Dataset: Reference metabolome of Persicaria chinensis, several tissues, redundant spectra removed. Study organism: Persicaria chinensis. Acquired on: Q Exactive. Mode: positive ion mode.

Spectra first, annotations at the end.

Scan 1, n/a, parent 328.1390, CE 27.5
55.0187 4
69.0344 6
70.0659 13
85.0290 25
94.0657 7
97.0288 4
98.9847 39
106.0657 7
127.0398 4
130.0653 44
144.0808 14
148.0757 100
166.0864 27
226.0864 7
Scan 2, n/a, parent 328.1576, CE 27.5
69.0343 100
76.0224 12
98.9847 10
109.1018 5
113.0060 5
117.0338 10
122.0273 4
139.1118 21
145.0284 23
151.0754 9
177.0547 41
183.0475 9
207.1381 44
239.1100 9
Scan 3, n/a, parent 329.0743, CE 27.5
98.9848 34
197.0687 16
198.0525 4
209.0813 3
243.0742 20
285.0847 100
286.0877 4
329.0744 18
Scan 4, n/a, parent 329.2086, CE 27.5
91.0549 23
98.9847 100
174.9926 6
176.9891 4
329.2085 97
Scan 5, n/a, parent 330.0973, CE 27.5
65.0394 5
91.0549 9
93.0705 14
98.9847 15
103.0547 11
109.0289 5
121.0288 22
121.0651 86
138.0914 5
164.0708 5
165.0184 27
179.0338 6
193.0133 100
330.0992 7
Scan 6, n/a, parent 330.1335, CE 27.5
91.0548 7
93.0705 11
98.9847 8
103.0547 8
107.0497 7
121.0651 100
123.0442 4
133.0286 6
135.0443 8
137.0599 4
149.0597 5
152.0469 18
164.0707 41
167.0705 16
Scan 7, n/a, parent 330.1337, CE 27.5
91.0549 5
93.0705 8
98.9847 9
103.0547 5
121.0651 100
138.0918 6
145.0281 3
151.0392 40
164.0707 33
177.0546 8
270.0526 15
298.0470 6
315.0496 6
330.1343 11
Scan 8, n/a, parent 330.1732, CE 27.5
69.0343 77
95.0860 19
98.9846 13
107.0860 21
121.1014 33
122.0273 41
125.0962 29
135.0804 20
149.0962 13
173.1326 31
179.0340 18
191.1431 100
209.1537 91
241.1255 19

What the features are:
1 (328.1390): Likely formula C15H21NO7 ([M+H]+, ion C15H22NO7+). Confidence 0.96.
Candidates for C15H21NO7 [M+H]+, with the chance of each: 0.13 O=C(CCO)c1ccccc1NC1OC(CO)C(O)C(O)C1O (in silico); 0.87 none of these
Annotated peaks: 55.0187: C3H3O+; 69.0344: C4H5O+; 70.0659: C4H8N+; 85.0290: C4H5O2+; 94.0657: C6H8N+; 97.0288: C5H5O2+; 106.0657: C7H8N+; 130.0653: C9H8N+; 144.0808: C10H10N+; 148.0757: C9H10NO+; 166.0864: C9H12NO2+; 226.0864: C14H12NO2+
2 (328.1576): Ion formula C16H26NO4S+; adduct and structure open. Confidence 0.95.
Annotated peaks: 69.0343: C4H5O+; 76.0224: C2H6NS+; 109.1018: C8H13+; 113.0060: C5H5OS+; 117.0338: C8H5O+; 122.0273: C3H8NO2S+; 139.1118: C9H15O+; 145.0284: C9H5O2+; 151.0754: C9H11O2+; 177.0547: C10H9O3+; 183.0475: C9H11O2S+; 207.1381: C13H19O2+; 239.1100: C13H19O2S+ loss of C3H7NO2
3 (329.0743): Likely formula C14H14N2O6 ([M+Na]+, ion C14H14N2NaO6+).
Annotated peaks: 197.0687: C10H10N2NaO+; 198.0525: C10H9NNaO2+; 243.0742: C11H12N2NaO3+ loss of C3H2O3; 285.0847: C13H14N2NaO4+ loss of CO2; 329.0744: precursor
4 (329.2086): No confident match or formula.
5 (330.0973): Ion formula C17H16NO6+; adduct and structure open.
Annotated peaks: 65.0394: C5H5+; 91.0549: C7H7+; 93.0705: C7H9+; 103.0547: C8H7+; 109.0289: C6H5O2+; 121.0288: C7H5O2+; 121.0651: C8H9O+; 164.0708: C9H10NO2+; 165.0184: C8H5O4+; 179.0338: C9H7O4+; 193.0133: C9H5O5+; 330.0992: precursor
6 (330.1335): Ion formula C18H20NO5+; adduct and structure open.
Annotated peaks: 91.0548: C7H7+; 93.0705: C7H9+; 103.0547: C8H7+; 107.0497: C7H7O+; 121.0651: C8H9O+; 133.0286: C8H5O2+; 135.0443: C8H7O2+; 149.0597: C9H9O2+; 152.0469: C8H8O3+•; 164.0707: C9H10NO2+; 167.0705: C9H11O3+
7 (330.1337): Likely formula C18H19NO5 ([M+H]+, ion C18H20NO5+). Confidence 0.86.
Annotated peaks: 91.0549: C7H7+; 93.0705: C7H9+; 103.0547: C8H7+; 121.0651: C8H9O+; 138.0918: C8H12NO+; 151.0392: C8H7O3+; 164.0707: C9H10NO2+; 177.0546: C10H9O3+; 270.0526: C15H10O5+•; 330.1343: precursor
8 (330.1732): Likely formula C16H27NO4S ([M+H]+, ion C16H28NO4S+).
Annotated peaks: 69.0343: C4H5O+; 95.0860: C7H11+; 107.0860: C8H11+; 121.1014: C9H13+; 122.0273: C3H8NO2S+; 125.0962: C8H13O+; 135.0804: C9H11O+; 149.0962: C10H13O+; 173.1326: C13H17+; 179.0340: C9H7O4+; 191.1431: C13H19O+; 209.1537: C13H21O2+; 241.1255: C13H21O2S+ loss of C3H7NO2
